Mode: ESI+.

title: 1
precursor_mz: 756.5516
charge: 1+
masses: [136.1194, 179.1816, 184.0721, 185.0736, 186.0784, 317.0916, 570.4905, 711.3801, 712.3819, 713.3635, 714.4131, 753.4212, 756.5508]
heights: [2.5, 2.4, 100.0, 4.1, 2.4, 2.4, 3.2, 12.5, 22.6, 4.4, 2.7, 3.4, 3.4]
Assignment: [M+H]+ of PC 34:3, C42H78NO8P (rule-based lipid annotation). tR 10.5 min.
Fragment ions: 756.5508 precursor; 184.0721 C5H15NO4P+

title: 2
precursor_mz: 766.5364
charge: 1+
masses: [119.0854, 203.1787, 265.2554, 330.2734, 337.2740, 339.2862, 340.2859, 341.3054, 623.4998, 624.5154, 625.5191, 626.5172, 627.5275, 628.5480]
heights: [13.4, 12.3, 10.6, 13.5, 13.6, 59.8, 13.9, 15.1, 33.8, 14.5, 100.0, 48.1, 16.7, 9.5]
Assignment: Ion formula C43H77NO8P+; adduct and structure open. Likely class: Glycerophospholipids. tR 9.6 min.
Fragment ions: 625.5191 C41H69O4+; 341.3054 C21H41O3+; 337.2740 C21H37O3+; 203.1787 C15H23+; 119.0854 C9H11+

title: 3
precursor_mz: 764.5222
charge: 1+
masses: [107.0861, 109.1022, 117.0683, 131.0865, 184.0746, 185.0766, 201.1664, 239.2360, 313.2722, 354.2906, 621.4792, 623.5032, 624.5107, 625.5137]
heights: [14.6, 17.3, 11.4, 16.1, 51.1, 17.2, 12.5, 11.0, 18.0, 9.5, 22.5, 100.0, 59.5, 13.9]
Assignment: Ion formula C43H75NO8P+; adduct and structure open. Likely class: Glycerophospholipids. tR 8.8 min.
Fragment ions: 624.5107 C37H71NO4P+; 623.5032 C41H67O4+; 313.2722 C19H37O3+; 239.2360 C16H31O+; 184.0746 C12H10NO+; 107.0861 C8H11+

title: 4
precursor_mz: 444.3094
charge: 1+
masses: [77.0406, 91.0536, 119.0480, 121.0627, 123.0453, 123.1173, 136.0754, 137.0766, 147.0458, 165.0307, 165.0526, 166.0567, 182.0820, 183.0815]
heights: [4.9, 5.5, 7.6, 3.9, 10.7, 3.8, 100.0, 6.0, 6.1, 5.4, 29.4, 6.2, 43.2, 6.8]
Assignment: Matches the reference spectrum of FA 18:2 amide of tyrosine: C27H41NO4, ion [M+H]+. Double-bond position and branching are not determined. (N-acyl amide). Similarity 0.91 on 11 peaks. tR 7.5 min.
Fragment ions: 136.0754 C8H10NO+; 123.1173 C9H15+; 119.0480 C8H7O+; 91.0536 C7H7+

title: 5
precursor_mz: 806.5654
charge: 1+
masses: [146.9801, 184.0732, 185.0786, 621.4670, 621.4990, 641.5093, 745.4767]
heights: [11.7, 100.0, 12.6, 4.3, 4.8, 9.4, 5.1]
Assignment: C46H81NO8P+; most likely C46H80NO8P as [M+H]+. No structure assigned. Likely class: Glycerophospholipids. tR 12.4 min.
Fragment ions: 184.0732 C5H15NO4P+

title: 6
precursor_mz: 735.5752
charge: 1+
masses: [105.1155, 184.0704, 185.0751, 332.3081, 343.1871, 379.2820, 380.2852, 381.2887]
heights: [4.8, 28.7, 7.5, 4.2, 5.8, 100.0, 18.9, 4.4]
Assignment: Ion formula C42H80NaO8+; adduct and structure open. Likely class: Glycerolipids. tR 8.2 min.

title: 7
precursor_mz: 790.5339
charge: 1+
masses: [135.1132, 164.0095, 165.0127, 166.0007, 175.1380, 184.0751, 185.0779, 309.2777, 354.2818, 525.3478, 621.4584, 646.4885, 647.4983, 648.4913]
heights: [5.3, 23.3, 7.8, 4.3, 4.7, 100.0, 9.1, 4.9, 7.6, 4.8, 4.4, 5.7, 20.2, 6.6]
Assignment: Best ion formula, uncertain: C45H77NO8P+. tR 9.6 min.
Fragment ions: 525.3478 C33H50O3P+; 309.2777 C20H37O2+; 184.0751 C12H10NO+; 164.0095 C4H7NO4P+

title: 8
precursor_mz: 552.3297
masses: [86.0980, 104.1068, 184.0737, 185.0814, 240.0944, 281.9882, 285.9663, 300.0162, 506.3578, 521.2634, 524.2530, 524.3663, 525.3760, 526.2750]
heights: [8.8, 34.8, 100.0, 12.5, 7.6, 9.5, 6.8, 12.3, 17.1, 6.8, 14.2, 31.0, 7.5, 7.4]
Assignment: Unassigned. tR 7.4 min.

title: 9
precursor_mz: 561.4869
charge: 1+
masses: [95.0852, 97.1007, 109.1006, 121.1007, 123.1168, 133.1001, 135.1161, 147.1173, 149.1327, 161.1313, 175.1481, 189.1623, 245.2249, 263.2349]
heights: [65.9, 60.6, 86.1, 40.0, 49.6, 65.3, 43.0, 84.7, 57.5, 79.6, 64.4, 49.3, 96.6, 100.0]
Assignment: Ion formula C36H65O4+; adduct and structure open. Likely class: Fatty Acyls. tR 8.3 min.
Fragment ions: 263.2349 C18H31O+; 245.2249 C18H29+; 189.1623 C14H21+; 175.1481 C13H19+; 161.1313 C12H17+; 149.1327 C11H17+; 147.1173 C11H15+; 135.1161 C10H15+; 133.1001 C10H13+; 123.1168 C9H15+; 121.1007 C9H13+; 109.1006 C8H13+; 97.1007 C7H13+; 95.0852 C7H11+

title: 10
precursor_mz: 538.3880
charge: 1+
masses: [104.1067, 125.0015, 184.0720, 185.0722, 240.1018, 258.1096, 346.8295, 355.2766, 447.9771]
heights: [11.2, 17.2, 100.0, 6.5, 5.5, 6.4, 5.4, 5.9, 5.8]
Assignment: lysophosphatidylcholine; LPC 19:0; C27H56NO7P; [M+H]+. The spectrum gives chain length, not branching or attachment site. tR 7.7 min.
Fragment ions: 258.1096 C8H21NO6P+; 184.0720 C5H15NO4P+; 104.1067 C5H14NO+

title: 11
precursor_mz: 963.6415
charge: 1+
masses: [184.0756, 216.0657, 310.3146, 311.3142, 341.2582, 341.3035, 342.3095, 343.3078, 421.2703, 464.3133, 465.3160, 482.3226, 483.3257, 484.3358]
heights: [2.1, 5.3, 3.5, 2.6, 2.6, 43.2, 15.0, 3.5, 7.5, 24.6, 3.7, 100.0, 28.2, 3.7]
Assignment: Ion formula C46H97N2O14P2+; adduct and structure open. Likely class: Glycerophospholipids. tR 7.2 min.
Fragment ions: 341.3035 C21H41O3+; 216.0657 C12H10NO3+

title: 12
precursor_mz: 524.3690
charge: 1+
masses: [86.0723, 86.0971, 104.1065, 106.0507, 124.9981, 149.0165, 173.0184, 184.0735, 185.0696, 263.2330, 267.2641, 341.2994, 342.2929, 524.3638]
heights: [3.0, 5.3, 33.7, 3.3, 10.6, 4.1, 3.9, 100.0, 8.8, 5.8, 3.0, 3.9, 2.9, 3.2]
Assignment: Fragments are those of a lysophosphatidylcholine. Mass fits LPC 18:0, C26H54NO7P, as [M+H]+. The spectrum gives chain length, not branching or attachment site. tR 7.8 min.
Fragment ions: 524.3638 precursor; 184.0735 C5H15NO4P+; 104.1065 C5H14NO+; 86.0971 C5H12N+

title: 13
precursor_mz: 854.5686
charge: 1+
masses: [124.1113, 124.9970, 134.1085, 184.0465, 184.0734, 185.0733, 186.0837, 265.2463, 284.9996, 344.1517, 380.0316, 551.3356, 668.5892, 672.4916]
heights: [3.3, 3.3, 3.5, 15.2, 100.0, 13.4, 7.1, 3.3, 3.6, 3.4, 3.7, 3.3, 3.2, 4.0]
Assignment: Lipid: PC 42:10 (C50H80NO8P, [M+H]+). tR 8.5 min.
Fragment ions: 184.0734 C5H15NO4P+

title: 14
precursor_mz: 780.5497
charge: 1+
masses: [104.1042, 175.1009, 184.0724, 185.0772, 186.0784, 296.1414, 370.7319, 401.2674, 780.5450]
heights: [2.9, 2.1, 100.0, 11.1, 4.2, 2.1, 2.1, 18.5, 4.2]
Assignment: Lipid: PC 36:5 (C44H78NO8P, [M+H]+). Only the total of carbons and double bonds is known. tR 7.8 min.
Fragment ions: 780.5450 precursor; 401.2674 C25H37O4+; 184.0724 C5H15NO4P+

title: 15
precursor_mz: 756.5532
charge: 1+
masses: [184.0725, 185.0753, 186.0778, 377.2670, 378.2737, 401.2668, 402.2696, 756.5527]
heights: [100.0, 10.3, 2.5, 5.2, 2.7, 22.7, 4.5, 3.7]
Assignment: Lipid: PC 34:3 (C42H78NO8P, [M+H]+). Only the total of carbons and double bonds is known. tR 7.8 min.
Fragment ions: 756.5527 precursor; 377.2670 C23H37O4+; 184.0725 C5H15NO4P+

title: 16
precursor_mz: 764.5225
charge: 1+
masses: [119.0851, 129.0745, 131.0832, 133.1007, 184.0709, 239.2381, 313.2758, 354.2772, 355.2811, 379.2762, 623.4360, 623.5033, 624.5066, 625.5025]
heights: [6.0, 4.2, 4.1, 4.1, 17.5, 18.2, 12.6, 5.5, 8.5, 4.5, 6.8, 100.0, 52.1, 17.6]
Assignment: Ion formula C43H75NO8P+; adduct and structure open. Likely class: Glycerophospholipids. tR 8.3 min.
Fragment ions: 623.5033 C41H67O4+; 313.2758 C22H35N+•; 133.1007 C10H13+; 119.0851 C9H11+

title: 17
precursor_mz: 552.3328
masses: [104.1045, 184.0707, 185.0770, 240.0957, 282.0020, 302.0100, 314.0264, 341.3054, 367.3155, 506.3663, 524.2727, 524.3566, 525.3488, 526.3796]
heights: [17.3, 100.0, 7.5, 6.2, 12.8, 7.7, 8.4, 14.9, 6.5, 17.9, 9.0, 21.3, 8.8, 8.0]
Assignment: Unassigned. tR 7.4 min.

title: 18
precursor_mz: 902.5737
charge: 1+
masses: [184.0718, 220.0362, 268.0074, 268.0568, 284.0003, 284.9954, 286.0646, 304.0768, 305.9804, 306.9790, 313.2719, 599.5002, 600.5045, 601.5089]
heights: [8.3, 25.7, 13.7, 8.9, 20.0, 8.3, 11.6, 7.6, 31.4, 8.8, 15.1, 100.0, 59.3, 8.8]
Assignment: C47H85NO13P+; most likely C47H84NO13P as [M+H]+. No structure assigned. Likely class: Glycerophospholipids. tR 9.4 min.
Candidates for C47H84NO13P [M+H]+, with the chance of each: CCCCCC=CCC=CCC=CCC=CCCCC(=O)OC(COC(=O)CCCCCCCCCCCCCCC)COP(=O)(O)OCCNCC1(O)OCC(O)C(O)C1O 30%; not listed 70%
Fragment ions: 599.5002 C39H67O4+; 313.2719 C19H37O3+; 304.0768 C8H19NO9P+; 284.0003 C3H11NO12P+; 268.0568 C8H15NO7P+; 268.0074 C10H6NO8+; 220.0362 C7H11NO5P+; 184.0718 C5H15NO4P+

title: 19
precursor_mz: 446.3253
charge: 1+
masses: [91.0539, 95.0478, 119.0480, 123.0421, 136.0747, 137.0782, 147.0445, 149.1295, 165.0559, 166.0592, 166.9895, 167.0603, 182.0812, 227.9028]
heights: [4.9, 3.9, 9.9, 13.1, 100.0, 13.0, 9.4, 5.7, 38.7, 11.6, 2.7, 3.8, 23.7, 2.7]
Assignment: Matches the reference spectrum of FA 18:1 amide of tyrosine: C27H43NO4, ion [M+H]+. The chain is known only by its carbons and double bonds. Belongs to N-acyl amide. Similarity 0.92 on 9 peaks. tR 7.9 min.
Fragment ions: 182.0812 C9H12NO3+; 165.0559 C12H7N+•; 147.0445 C9H7O2+; 136.0747 C8H10NO+; 119.0480 C8H7O+; 91.0539 C7H7+

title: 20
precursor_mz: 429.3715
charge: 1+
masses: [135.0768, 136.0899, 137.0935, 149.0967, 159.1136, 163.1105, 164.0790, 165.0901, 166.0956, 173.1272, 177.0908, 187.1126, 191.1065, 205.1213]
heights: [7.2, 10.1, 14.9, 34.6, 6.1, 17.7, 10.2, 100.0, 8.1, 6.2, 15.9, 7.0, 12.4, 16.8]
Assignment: Ion formula C29H49O2+; adduct and structure open. tR 11.1 min.
Fragment ions: 205.1213 C13H17O2+; 191.1065 C12H15O2+; 177.0908 C11H13O2+; 165.0901 C10H13O2+; 163.1105 C11H15O+

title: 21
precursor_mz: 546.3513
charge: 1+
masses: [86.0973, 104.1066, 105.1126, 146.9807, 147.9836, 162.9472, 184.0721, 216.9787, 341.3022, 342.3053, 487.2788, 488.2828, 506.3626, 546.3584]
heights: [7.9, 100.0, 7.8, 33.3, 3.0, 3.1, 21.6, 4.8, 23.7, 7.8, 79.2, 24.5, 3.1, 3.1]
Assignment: Tentative: LPC 18:0 (C26H54NO7P, [M+Na]+). Belongs to lysophosphatidylcholine. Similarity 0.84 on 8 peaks. tR 7.4 min.
Fragment ions: 487.2788 C23H45NaO7P+ loss of C3H9N; 146.9807 C2H5NaO4P+; 104.1066 C5H14NO+

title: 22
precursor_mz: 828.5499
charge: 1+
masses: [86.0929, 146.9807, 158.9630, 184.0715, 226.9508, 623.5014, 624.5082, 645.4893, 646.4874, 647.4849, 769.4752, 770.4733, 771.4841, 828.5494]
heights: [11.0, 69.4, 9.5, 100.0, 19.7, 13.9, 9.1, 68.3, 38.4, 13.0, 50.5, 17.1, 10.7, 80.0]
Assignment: Ion formula C46H80NNaO8P+; adduct and structure open. Likely class: Glycerophospholipids. tR 13.2 min.
Fragment ions: 828.5494 precursor; 770.4733 C42H70NNaO8P+ loss of C4H10; 769.4752 C43H71NaO8P+ loss of C3H9N; 184.0715 C9H12O4+•; 146.9807 C2H5NaO4P+

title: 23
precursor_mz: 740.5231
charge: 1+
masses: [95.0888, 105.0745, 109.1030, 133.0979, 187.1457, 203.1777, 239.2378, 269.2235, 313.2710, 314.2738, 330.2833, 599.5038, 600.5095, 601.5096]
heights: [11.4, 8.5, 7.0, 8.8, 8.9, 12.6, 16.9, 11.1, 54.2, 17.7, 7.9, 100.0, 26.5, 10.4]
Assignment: phosphatidylethanolamine; PE 36:4; C41H74NO8P; [M+H]+. Sum composition; the individual chains are not resolved. tR 9.4 min.
Fragment ions: 599.5038 C39H67O4+

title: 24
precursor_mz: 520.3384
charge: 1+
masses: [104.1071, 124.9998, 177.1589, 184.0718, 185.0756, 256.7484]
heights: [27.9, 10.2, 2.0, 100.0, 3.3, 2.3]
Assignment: Level 3: LPC 18:2 | C26H50NO7P | [M+H]+. Double-bond position and branching are not determined. tR 7.5 min.
Fragment ions: 184.0718 C5H15NO4P+; 124.9998 C2H6O4P+; 104.1071 C5H14NO+

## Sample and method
Organism or sample type: Mus musculus
Acquired on: maXis
Study design: Mouse liver extracts from antibiotic-treated mice that were gavaged with bile acids (glycocholic, taurocholic and amino acid-conjugated cholic acids). The study looks at bile acid conjugates in the liver.
Material: liver
Treatment: antibiotics and bile acid gavage
Data set: Antibiotic Mice Liver data
